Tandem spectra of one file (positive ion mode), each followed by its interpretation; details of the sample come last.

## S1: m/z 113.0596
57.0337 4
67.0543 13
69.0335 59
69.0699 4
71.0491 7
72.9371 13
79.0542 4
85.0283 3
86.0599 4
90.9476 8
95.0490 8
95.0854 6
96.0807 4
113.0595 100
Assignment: The ion is C6H9O2+. Observed at 3 s.
Annotated peaks: 113.0595 C6H9O2+ (precursor); 95.0490 C6H7O+ (H2O lost); 85.0283 C4H5O2+ (C2H4 lost); 71.0491 C4H7O+ (C2H2O lost); 69.0699 C5H9+ (CO2 lost); 69.0335 C4H5O+ (C2H4O lost); 67.0543 C5H7+ (CH2O2 lost); 57.0337 C3H5O+ (C3H4O lost)
Structure candidates for C6H10O3 [M+H-H2O]+, most likely first: (Hydroxyethyl)methacrylate, C=C(C)C(=O)OCCO 14%; something else 86%

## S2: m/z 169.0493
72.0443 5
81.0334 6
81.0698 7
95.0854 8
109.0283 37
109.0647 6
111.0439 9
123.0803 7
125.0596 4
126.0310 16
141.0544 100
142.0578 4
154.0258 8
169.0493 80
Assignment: Ion C8H9O4+, likely [M+H]+ of C8H8O4; structure open. Observed at 3 s.
Annotated peaks: 169.0493 C8H9O4+ (precursor); 141.0544 C7H9O3+ (CO lost); 126.0310 C6H6O3+•; 125.0596 C7H9O2+ (CO2 lost); 111.0439 C6H7O2+ (C2H2O2 lost); 109.0283 C6H5O2+ (C2H4O2 lost); 81.0698 C6H9+ (C2O4 lost); 81.0334 C5H5O+ (C3H4O3 lost)
Structure candidates for C8H8O4 [M+H]+, most likely first: 2,6-Dimethoxyquinone, COC1=CC(=O)C=C(OC)C1=O 30%; 2,5-Dimethoxy-1,4-benzoquinone, COC1=CC(=O)C(OC)=CC1=O 17%; 4,5-dimethoxycyclohexa-3,5-diene-1,2-dione, COC1=CC(=O)C(=O)C=C1OC 9%; 3,5-dimethoxycyclohexa-3,5-diene-1,2-dione, COC1=CC(=O)C(=O)C(OC)=C1 5%; something else 39%

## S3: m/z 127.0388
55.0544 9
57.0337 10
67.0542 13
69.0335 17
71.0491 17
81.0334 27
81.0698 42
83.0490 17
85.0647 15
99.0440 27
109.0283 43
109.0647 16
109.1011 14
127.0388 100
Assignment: The ion is C6H7O3+. Observed at 4 s.
Annotated peaks: 127.0388 C6H7O3+ (precursor); 109.0283 C6H5O2+ (H2O lost); 99.0440 C5H7O2+ (CO lost); 83.0490 C5H7O+ (CO2 lost); 81.0334 C5H5O+ (CH2O2 lost); 71.0491 C4H7O+ (C2O2 lost); 69.0335 C4H5O+ (C2H2O2 lost); 57.0337 C3H5O+ (C3H2O2 lost); 55.0544 C4H7+ (C2O3 lost)

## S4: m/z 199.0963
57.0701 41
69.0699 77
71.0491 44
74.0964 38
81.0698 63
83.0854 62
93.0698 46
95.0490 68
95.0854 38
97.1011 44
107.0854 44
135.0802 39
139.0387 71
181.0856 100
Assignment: Ion C10H15O4+, likely [M+H]+ of C10H14O4; structure open. Observed at 12 s.
Annotated peaks: 181.0856 C10H13O3+ (H2O lost); 139.0387 C7H7O3+ (C3H8O lost); 135.0802 C9H11O+ (CH2O2 + H2O lost); 107.0854 C8H11+ (C2H4O4 lost); 97.1011 C7H13+ (C3H2O4 lost); 95.0854 C7H11+ (C3H4O4 lost); 95.0490 C6H7O+ (C4H8O3 lost); 93.0698 C7H9+ (C3H6O4 lost); 83.0854 C6H11+ (C4H4O4 lost); 81.0698 C6H9+ (C4H6O4 lost); 71.0491 C4H7O+ (C6H8O3 lost); 69.0699 C5H9+ (C5H6O4 lost); 57.0701 C4H9+ (C6H6O4 lost)

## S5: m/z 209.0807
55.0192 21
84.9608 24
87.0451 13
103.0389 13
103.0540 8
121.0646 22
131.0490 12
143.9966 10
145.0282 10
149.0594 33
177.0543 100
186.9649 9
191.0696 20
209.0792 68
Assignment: The ion is C11H13O4+. Observed at 27 s.
Annotated peaks: 209.0792 C11H13O4+ (precursor); 191.0696 C11H11O3+ (H2O lost); 177.0543 C10H9O3+ (CH4O lost); 149.0594 C9H9O2+ (C2H4O2 lost); 145.0282 C9H5O2+ (C2H8O2 lost); 131.0490 C9H7O+ (C2H6O3 lost); 121.0646 C8H9O+ (C3H4O3 lost); 103.0540 C8H7+ (C3H6O4 lost); 103.0389 C4H7O3+ (C7H6O lost)

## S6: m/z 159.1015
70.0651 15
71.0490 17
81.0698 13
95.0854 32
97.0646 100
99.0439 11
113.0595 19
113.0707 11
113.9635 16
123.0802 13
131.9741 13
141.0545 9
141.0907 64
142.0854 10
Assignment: Formula C8H14O3 ([M+H]+), rings plus double bonds: 2. No structure assigned. Observed at 28 s.
Annotated peaks: 141.0907 C8H13O2+ (H2O lost); 123.0802 C8H11O+ (2 H2O lost); 113.0595 C6H9O2+ (C2H6O lost); 99.0439 C5H7O2+ (C3H8O lost); 97.0646 C6H9O+ (C2H6O2 lost); 95.0854 C7H11+ (CH2O2 + H2O lost); 81.0698 C6H9+ (C2H6O3 lost); 71.0490 C4H7O+ (C4H8O2 lost)

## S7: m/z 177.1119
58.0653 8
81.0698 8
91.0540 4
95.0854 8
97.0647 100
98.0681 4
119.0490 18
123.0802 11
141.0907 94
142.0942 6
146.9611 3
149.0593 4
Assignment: Ion C8H17O4+, likely [M+H]+ of C8H16O4; structure open. Observed at 30 s.
Annotated peaks: 141.0907 C8H13O2+ (2 H2O lost); 123.0802 C8H11O+ (3 H2O lost); 97.0647 C6H9O+ (C2H8O3 lost); 95.0854 C7H11+ (CH6O4 lost); 91.0540 C7H7+ (CH10O4 lost); 81.0698 C6H9+ (C2H8O4 lost)
Structure candidates for C8H16O4 [M+H]+, most likely first: CC(O)C1(O)CCC(O)OC1C (in silico) 18%; 2,3-Dihydropyrenophorolic acid, CC(O)CCC(O)CCC(=O)O 4%; something else 78%

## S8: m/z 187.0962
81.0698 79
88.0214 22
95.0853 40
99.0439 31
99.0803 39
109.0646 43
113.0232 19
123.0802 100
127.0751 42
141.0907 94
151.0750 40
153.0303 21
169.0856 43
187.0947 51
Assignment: No annotation. Observed at 30 s.

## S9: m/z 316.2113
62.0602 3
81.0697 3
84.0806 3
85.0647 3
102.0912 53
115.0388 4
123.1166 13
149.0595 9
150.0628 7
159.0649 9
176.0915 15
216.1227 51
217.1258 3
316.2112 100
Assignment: Ion C16H30NO5+, likely [M+H]+ of C16H29NO5; structure open. Observed at 40 s.
Annotated peaks: 316.2112 C16H30NO5+ (precursor); 216.1227 C10H18NO4+ (C6H12O lost); 176.0915 C7H14NO4+ (C9H16O lost); 159.0649 C7H11O4+ (C9H19NO lost); 149.0595 C9H9O2+ (C7H21NO3 lost); 123.1166 C9H15+ (C7H15NO5 lost); 115.0388 C5H7O3+; 102.0912 C5H12NO+; 85.0647 C5H9O+; 84.0806 C5H10N+; 81.0697 C6H9+; 62.0602 C2H8NO+
Structure candidates for C16H29NO5 [M+H]+, most likely first: COC(=O)CCC(=O)OCCN1C(C)(C)CC(O)CC1(C)C 49%; C=C(CC(=O)OC)OOCCN1C(C)(C)CC(O)CC1(C)C 6%; COC(=O)CCC(=O)OCCN1C(C)(C)CCC(O)C1(C)C 3%; something else 42%

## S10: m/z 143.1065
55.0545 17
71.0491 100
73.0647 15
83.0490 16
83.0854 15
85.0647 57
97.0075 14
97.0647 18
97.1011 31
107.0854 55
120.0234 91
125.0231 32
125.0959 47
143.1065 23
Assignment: The ion is C8H15O2+. Observed at 40 s.
Annotated peaks: 143.1065 C8H15O2+ (precursor); 125.0959 C8H13O+ (H2O lost); 107.0854 C8H11+ (2 H2O lost); 97.1011 C7H13+ (CH2O2 lost); 97.0647 C6H9O+ (C2H6O lost); 85.0647 C5H9O+ (C3H6O lost); 83.0854 C6H11+ (C2H4O2 lost); 83.0490 C5H7O+ (C3H8O lost); 73.0647 C4H9O+ (C4H6O lost); 71.0491 C4H7O+ (C4H8O lost); 55.0545 C4H7+ (C4H8O2 lost)

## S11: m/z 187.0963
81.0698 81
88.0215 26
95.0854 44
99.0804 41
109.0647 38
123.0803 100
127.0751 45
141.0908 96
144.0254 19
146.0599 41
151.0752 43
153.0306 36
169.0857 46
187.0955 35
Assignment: The ion is C9H15O4+. Observed at 41 s.
Annotated peaks: 187.0955 C9H15O4+ (precursor); 169.0857 C9H13O3+ (H2O lost); 151.0752 C9H11O2+ (2 H2O lost); 141.0908 C8H13O2+ (CH2O2 lost); 127.0751 C7H11O2+ (C2H4O2 lost); 123.0803 C8H11O+ (CH2O2 + H2O lost); 109.0647 C7H9O+ (C2H6O3 lost); 99.0804 C6H11O+ (C3H4O3 lost); 95.0854 C7H11+ (C2H4O4 lost); 81.0698 C6H9+ (C3H6O4 lost)

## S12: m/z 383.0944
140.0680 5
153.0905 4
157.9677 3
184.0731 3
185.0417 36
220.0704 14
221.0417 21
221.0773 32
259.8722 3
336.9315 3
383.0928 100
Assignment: Ion C15H20NaO10+, likely [M+Na]+ of C15H20O10; structure open. Observed at 41 s.
Annotated peaks: 383.0928 C15H20NaO10+ (precursor); 221.0773 C10H14NaO4+ (C5H6O6 lost); 221.0417 C9H10NaO5+ (C6H10O5 lost); 220.0704 C10H13NaO4+•; 185.0417 C6H10NaO5+ (C9H10O5 lost); 153.0905 C9H13O2+
Structure candidates for C15H20O10 [M+Na]+, most likely first: Benzoic acid + 1O, 2MeO, O-Hex, COc1cc(C(=O)OC2OC(CO)C(O)C(O)C2O)cc(OC)c1O 10%; Glucosyringic acid, COc1cc(C(=O)O)cc(OC)c1OC1OC(CO)C(O)C(O)C1O 8%; something else 82%

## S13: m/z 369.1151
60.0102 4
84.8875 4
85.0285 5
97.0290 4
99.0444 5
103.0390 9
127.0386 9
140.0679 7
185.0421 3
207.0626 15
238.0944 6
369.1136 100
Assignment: The ion is C15H22NaO9+. Observed at 42 s.
Annotated peaks: 369.1136 C15H22NaO9+ (precursor); 207.0626 C9H12NaO4+ (C6H10O5 lost); 185.0421 C6H10NaO5+ (C9H12O4 lost); 127.0386 C6H7O3+; 103.0390 C4H7O3+; 99.0444 C5H7O2+; 97.0290 C5H5O2+; 85.0285 C4H5O2+

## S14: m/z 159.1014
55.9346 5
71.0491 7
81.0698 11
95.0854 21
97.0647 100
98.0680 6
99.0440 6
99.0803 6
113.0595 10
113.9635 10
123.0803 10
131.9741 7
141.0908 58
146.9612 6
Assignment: Ion C8H15O3+, likely [M+H]+ of C8H14O3; structure open. Observed at 42 s.
Annotated peaks: 141.0908 C8H13O2+ (H2O lost); 123.0803 C8H11O+ (2 H2O lost); 113.0595 C6H9O2+ (C2H6O lost); 99.0803 C6H11O+ (C2H4O2 lost); 99.0440 C5H7O2+ (C3H8O lost); 97.0647 C6H9O+ (C2H6O2 lost); 95.0854 C7H11+ (CH2O2 + H2O lost); 81.0698 C6H9+ (C2H6O3 lost); 71.0491 C4H7O+ (C4H8O2 lost)

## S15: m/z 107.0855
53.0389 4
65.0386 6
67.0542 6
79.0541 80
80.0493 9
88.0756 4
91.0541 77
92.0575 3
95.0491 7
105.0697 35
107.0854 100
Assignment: The ion is C8H11+. Possibly formed in the source. Observed at 42 s.
Annotated peaks: 107.0854 C8H11+ (precursor); 91.0541 C7H7+ (CH4 lost); 79.0541 C6H7+ (C2H4 lost); 67.0542 C5H7+ (C3H4 lost); 65.0386 C5H5+ (C3H6 lost); 53.0389 C4H5+ (C4H6 lost)

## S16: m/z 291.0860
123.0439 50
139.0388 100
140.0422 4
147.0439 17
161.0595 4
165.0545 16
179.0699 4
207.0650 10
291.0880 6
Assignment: Neutral formula C15H14O6 ([M+H]+); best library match epicatechin, SMILES Oc1cc(O)c2c(c1)OC(c1ccc(O)c(O)c1)C(O)C2. Could also be 3`,4,4`,5,7-Pentahydroxyflavan (Oc1cc(O)c2c(c1)OC(c1ccc(O)c(O)c1)CC2O). Compound class: Phenylpropanoids and polyketides / Flavonoids. Observed at 43 s.
Annotated peaks: 291.0880 C15H15O6+ (precursor); 207.0650 C11H11O4+ (C4H4O2 lost); 179.0699 C10H11O3+ (C5H4O3 lost); 165.0545 C9H9O3+ (C6H6O3 lost); 161.0595 C10H9O2+ (C5H6O4 lost); 147.0439 C9H7O2+ (C6H8O4 lost); 139.0388 C7H7O3+ (C8H8O3 lost); 123.0439 C7H7O2+ (C8H8O4 lost)

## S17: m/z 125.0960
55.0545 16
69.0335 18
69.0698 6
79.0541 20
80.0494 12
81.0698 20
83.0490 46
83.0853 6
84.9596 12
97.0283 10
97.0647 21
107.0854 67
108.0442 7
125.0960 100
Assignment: The ion is C8H13O+. Observed at 45 s.
Annotated peaks: 125.0960 C8H13O+ (precursor); 107.0854 C8H11+ (H2O lost); 97.0647 C6H9O+ (C2H4 lost); 83.0853 C6H11+ (C2H2O lost); 83.0490 C5H7O+ (C3H6 lost); 81.0698 C6H9+ (C2H4O lost); 79.0541 C6H7+ (C2H6O lost); 69.0698 C5H9+ (C3H4O lost); 69.0335 C4H5O+ (C4H8 lost); 55.0545 C4H7+ (C4H6O lost)

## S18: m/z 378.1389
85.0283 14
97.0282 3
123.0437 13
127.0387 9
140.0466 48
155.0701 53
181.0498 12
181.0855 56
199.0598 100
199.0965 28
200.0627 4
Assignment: Glucosyringic acid, COc1cc(C(=O)O)cc(OC)c1OC1OC(CO)C(O)C(O)C1O or a close isomer (C15H20O10, [M+NH4]+). Likely class: Tannins. Observed at 46 s.
Annotated peaks: 199.0965 C10H15O4+ (C5H9NO6 lost); 199.0598 C9H11O5+ (C6H13NO5 lost); 181.0855 C10H13O3+ (C5H11NO7 lost); 181.0498 C9H9O4+ (C6H15NO6 lost); 155.0701 C8H11O3+; 140.0466 C7H8O3+•; 127.0387 C6H7O3+; 123.0437 C7H7O2+; 85.0283 C4H5O2+
Structure candidates for C15H20O10 [M+NH4]+, most likely first: Glucosyringic acid, COc1cc(C(=O)O)cc(OC)c1OC1OC(CO)C(O)C(O)C1O 35%; Benzoic acid + 1O, 2MeO, O-Hex, COc1cc(C(=O)OC2OC(CO)C(O)C(O)C2O)cc(OC)c1O 18%; something else 47%

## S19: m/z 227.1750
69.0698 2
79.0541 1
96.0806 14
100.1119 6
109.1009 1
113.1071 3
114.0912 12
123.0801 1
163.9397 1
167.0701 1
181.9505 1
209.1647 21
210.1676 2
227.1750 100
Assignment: The ion is C12H23N2O2+. Observed at 48 s.
Annotated peaks: 227.1750 C12H23N2O2+ (precursor); 209.1647 C12H21N2O+ (H2O lost); 123.0801 C8H11O+ (C4H12N2O lost); 114.0912 C6H12NO+ (C6H11NO lost); 113.1071 C6H13N2+ (C6H10O2 lost); 109.1009 C8H13+ (C4H10N2O2 lost); 100.1119 C6H14N+ (C6H9NO2 lost); 96.0806 C6H10N+ (C6H13NO2 lost); 79.0541 C6H7+ (C6H16N2O2 lost); 69.0698 C5H9+ (C7H14N2O2 lost)

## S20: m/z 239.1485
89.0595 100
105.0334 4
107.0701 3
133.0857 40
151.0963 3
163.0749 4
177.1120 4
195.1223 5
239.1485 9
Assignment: The ion is C10H23O6+. Likely class: Organooxygen compounds. Possibly formed in the source. Observed at 48 s.
Annotated peaks: 239.1485 C10H23O6+ (precursor); 195.1223 C8H19O5+ (C2H4O lost); 177.1120 C8H17O4+ (C2H6O2 lost); 133.0857 C6H13O3+ (C4H10O3 lost); 105.0334 C7H5O+ (C3H18O5 lost); 89.0595 C4H9O2+ (C6H14O4 lost)

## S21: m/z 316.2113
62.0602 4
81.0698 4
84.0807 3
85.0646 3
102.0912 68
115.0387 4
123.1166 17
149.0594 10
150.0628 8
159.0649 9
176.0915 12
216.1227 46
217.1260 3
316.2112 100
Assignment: Ion C16H30NO5+, likely [M+H]+ of C16H29NO5; structure open. Observed at 50 s.
Annotated peaks: 316.2112 C16H30NO5+ (precursor); 216.1227 C10H18NO4+ (C6H12O lost); 176.0915 C7H14NO4+ (C9H16O lost); 159.0649 C7H11O4+ (C9H19NO lost); 149.0594 C9H9O2+ (C7H21NO3 lost); 123.1166 C9H15+ (C7H15NO5 lost); 115.0387 C5H7O3+; 102.0912 C5H12NO+; 85.0646 C5H9O+; 84.0807 C5H10N+; 81.0698 C6H9+; 62.0602 C2H8NO+
Structure candidates for C16H29NO5 [M+H]+, most likely first: COC(=O)CCC(=O)OCCN1C(C)(C)CC(O)CC1(C)C 49%; C=C(CC(=O)OC)OOCCN1C(C)(C)CC(O)CC1(C)C 6%; COC(=O)CCC(=O)OCCN1C(C)(C)CCC(O)C1(C)C 3%; something else 42%

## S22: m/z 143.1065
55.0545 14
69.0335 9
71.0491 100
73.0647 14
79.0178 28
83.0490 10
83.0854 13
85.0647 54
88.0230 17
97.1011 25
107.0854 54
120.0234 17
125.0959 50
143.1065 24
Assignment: The ion is C8H15O2+. Observed at 51 s.
Annotated peaks: 143.1065 C8H15O2+ (precursor); 125.0959 C8H13O+ (H2O lost); 107.0854 C8H11+ (2 H2O lost); 97.1011 C7H13+ (CH2O2 lost); 85.0647 C5H9O+ (C3H6O lost); 83.0854 C6H11+ (C2H4O2 lost); 83.0490 C5H7O+ (C3H8O lost); 73.0647 C4H9O+ (C4H6O lost); 71.0491 C4H7O+ (C4H8O lost); 69.0335 C4H5O+ (C4H10O lost); 55.0545 C4H7+ (C4H8O2 lost)

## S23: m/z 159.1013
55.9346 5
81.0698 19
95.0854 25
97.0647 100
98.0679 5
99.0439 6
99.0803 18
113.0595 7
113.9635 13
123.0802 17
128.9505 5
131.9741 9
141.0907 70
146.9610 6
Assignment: Ion C8H15O3+, likely [M+H]+ of C8H14O3; structure open. Observed at 55 s.
Annotated peaks: 141.0907 C8H13O2+ (H2O lost); 123.0802 C8H11O+ (2 H2O lost); 113.0595 C6H9O2+ (C2H6O lost); 99.0803 C6H11O+ (C2H4O2 lost); 99.0439 C5H7O2+ (C3H8O lost); 97.0647 C6H9O+ (C2H6O2 lost); 95.0854 C7H11+ (CH2O2 + H2O lost); 81.0698 C6H9+ (C2H6O3 lost)

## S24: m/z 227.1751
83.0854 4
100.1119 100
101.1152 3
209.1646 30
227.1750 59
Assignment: The ion is C12H23N2O2+. Observed at 58 s.
Annotated peaks: 227.1750 C12H23N2O2+ (precursor); 209.1646 C12H21N2O+ (H2O lost); 100.1119 C6H14N+ (C6H9NO2 lost)

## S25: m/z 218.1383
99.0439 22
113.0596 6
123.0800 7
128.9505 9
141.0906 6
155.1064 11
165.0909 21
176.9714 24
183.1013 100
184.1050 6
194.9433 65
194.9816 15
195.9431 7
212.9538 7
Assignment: Ion C10H20NO4+, likely [M+NH4]+ of C10H16O4; structure open. Observed at 60 s.
Annotated peaks: 183.1013 C10H15O3+ (H2O + NH3 lost); 165.0909 C10H13O2+ (2 H2O + NH3 lost); 155.1064 C9H15O2+ (CH5NO2 lost); 141.0906 C8H13O2+ (C2H7NO2 lost); 123.0800 C8H11O+ (C2H9NO3 lost); 113.0596 C6H9O2+ (C4H11NO2 lost); 99.0439 C5H7O2+ (C5H13NO2 lost)

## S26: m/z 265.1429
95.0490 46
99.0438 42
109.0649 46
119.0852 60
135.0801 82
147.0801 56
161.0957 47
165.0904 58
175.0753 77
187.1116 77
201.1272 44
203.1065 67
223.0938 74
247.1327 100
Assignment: Unassigned. Observed at 62 s.

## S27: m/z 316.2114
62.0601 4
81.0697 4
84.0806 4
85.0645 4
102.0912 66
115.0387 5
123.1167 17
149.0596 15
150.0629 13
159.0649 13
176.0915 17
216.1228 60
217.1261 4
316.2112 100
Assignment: Ion C16H30NO5+, likely [M+H]+ of C16H29NO5; structure open. Observed at 63 s.
Annotated peaks: 316.2112 C16H30NO5+ (precursor); 216.1228 C10H18NO4+ (C6H12O lost); 176.0915 C7H14NO4+ (C9H16O lost); 159.0649 C7H11O4+ (C9H19NO lost); 149.0596 C9H9O2+ (C7H21NO3 lost); 123.1167 C9H15+ (C7H15NO5 lost); 115.0387 C5H7O3+; 102.0912 C5H12NO+; 85.0645 C5H9O+; 84.0806 C5H10N+; 81.0697 C6H9+; 62.0601 C2H8NO+
Structure candidates for C16H29NO5 [M+H]+, most likely first: COC(=O)CCC(=O)OCCN1C(C)(C)CC(O)CC1(C)C 49%; C=C(CC(=O)OC)OOCCN1C(C)(C)CC(O)CC1(C)C 6%; COC(=O)CCC(=O)OCCN1C(C)(C)CCC(O)C1(C)C 3%; something else 42%

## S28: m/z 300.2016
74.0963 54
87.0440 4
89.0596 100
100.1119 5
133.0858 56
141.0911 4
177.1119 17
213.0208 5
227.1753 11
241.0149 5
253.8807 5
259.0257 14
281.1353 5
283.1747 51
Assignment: The ion is C12H30NO7+. Likely class: Organooxygen compounds. Observed at 64 s.
Annotated peaks: 283.1747 C12H27O7+ (NH3 lost); 141.0911 C8H13O2+ (C4H17NO5 lost); 133.0858 C6H13O3+ (C6H17NO4 lost); 89.0596 C4H9O2+; 87.0440 C4H7O2+

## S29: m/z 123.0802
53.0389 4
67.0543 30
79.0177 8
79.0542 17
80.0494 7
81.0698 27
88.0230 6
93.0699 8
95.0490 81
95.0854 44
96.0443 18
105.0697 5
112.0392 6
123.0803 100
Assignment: The ion is C8H11O+. Observed at 64 s.
Annotated peaks: 123.0803 C8H11O+ (precursor); 105.0697 C8H9+ (H2O lost); 95.0854 C7H11+ (CO lost); 95.0490 C6H7O+ (C2H4 lost); 93.0699 C7H9+ (CH2O lost); 81.0698 C6H9+ (C2H2O lost); 79.0542 C6H7+ (C2H4O lost); 79.0177 C5H3O+ (C3H8 lost); 67.0543 C5H7+ (C3H4O lost); 53.0389 C4H5+ (C4H6O lost)

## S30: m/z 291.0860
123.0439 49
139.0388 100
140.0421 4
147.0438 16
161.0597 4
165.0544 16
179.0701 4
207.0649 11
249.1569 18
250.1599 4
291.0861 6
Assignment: Neutral formula C15H14O6 ([M+H]+); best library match epicatechin, SMILES Oc1cc(O)c2c(c1)OC(c1ccc(O)c(O)c1)C(O)C2. The spectrum does not separate it from 3`,4,4`,5,7-Pentahydroxyflavan (Oc1cc(O)c2c(c1)OC(c1ccc(O)c(O)c1)CC2O). Compound class: Phenylpropanoids and polyketides > Flavonoids. Observed at 64 s.
Annotated peaks: 291.0861 C15H15O6+ (precursor); 207.0649 C11H11O4+ (C4H4O2 lost); 179.0701 C10H11O3+ (C5H4O3 lost); 165.0544 C9H9O3+ (C6H6O3 lost); 161.0597 C10H9O2+ (C5H6O4 lost); 147.0438 C9H7O2+ (C6H8O4 lost); 139.0388 C7H7O3+ (C8H8O3 lost); 123.0439 C7H7O2+ (C8H8O4 lost)

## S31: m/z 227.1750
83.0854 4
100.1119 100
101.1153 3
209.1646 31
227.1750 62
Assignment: The ion is C12H23N2O2+. Observed at 69 s.
Annotated peaks: 227.1750 C12H23N2O2+ (precursor); 209.1646 C12H21N2O+ (H2O lost); 100.1119 C6H14N+ (C6H9NO2 lost)

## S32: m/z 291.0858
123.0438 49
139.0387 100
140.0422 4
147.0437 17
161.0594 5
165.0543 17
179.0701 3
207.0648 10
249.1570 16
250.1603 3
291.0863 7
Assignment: Level 2: epicatechin | C15H14O6 | [M+H]+ | Oc1cc(O)c2c(c1)OC(c1ccc(O)c(O)c1)C(O)C2 The isomer 3`,4,4`,5,7-Pentahydroxyflavan (Oc1cc(O)c2c(c1)OC(c1ccc(O)c(O)c1)CC2O) fits about as well. (Phenylpropanoids and polyketides > Flavonoids). Observed at 75 s.
Annotated peaks: 291.0863 C15H15O6+ (precursor); 207.0648 C11H11O4+ (C4H4O2 lost); 179.0701 C10H11O3+ (C5H4O3 lost); 165.0543 C9H9O3+ (C6H6O3 lost); 161.0594 C10H9O2+ (C5H6O4 lost); 147.0437 C9H7O2+ (C6H8O4 lost); 139.0387 C7H7O3+ (C8H8O3 lost); 123.0438 C7H7O2+ (C8H8O4 lost)

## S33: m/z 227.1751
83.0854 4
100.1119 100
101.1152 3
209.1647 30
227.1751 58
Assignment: The ion is C12H23N2O2+. Observed at 80 s.
Annotated peaks: 227.1751 C12H23N2O2+ (precursor); 209.1647 C12H21N2O+ (H2O lost); 100.1119 C6H14N+ (C6H9NO2 lost); 83.0854 C6H11+ (C6H12N2O2 lost)

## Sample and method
Source given for the study: built environment
Mass spectrometer: Q Exactive
Material: cloth surface swab
Extract: 50% ethanol
Surface location: floor_by_exit
Method: C18 positive ESI Q Exactive Plus
Setting: office building
Data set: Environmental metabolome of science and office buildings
